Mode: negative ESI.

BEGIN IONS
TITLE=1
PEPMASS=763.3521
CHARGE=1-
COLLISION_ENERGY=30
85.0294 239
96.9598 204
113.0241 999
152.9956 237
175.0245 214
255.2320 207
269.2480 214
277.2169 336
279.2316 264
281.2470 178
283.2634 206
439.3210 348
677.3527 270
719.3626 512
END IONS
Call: C39H55O15-; most likely C39H56O15 as [M-H]-. No structure assigned. (p = 0.96). Retention 333 s.
Peak assignments: 85.0294 C4H5O2- | 113.0241 C5H5O3- | 175.0245 C6H7O6- | 255.2320 C16H31O2- | 269.2480 C17H33O2- | 277.2169 C18H29O2- | 279.2316 C18H31O2- | 281.2470 C18H33O2- | 283.2634 C18H35O2- | 439.3210 C29H43O3- | 677.3527 C36H53O12- (loss of C3H2O3) | 719.3626 C38H55O13- (loss of CO2)

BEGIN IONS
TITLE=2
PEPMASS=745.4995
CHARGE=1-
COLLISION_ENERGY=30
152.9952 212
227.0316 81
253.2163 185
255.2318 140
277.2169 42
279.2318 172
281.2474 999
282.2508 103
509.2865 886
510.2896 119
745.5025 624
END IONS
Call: phosphatidylglycerol (or its isomer BMP); PG 34:2; C40H75O10P; [M-H]-. Sum composition; the individual chains are not resolved. Retention 332 s.
Peak assignments: 152.9952 C3H6O5P- | 227.0316 C6H12O7P- | 253.2163 C16H29O2- | 255.2318 C16H31O2- | 277.2169 C18H29O2- | 279.2318 C18H31O2- | 281.2474 C18H33O2- | 509.2865 C24H46O9P- | 745.5025 C40H74O10P- (precursor)

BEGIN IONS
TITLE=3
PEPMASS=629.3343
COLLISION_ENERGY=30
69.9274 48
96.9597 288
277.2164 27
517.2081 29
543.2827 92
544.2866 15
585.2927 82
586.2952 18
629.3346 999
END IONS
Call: No confident match or formula. Retention 332 s.

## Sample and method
Sample origin: Medicago sativa (alfalfa silage)
MS platform: Thermo Orbitrap Exploris 120
Treatment: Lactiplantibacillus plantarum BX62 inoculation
Material: alfalfa silage
Method: negative mode
Sample metadata: factor: BX62 inoculation; chromatography: Reversed phase; Phenomenex Kinetex HILIC (50 x 2.1 mm, 2.6 μm)
Dataset: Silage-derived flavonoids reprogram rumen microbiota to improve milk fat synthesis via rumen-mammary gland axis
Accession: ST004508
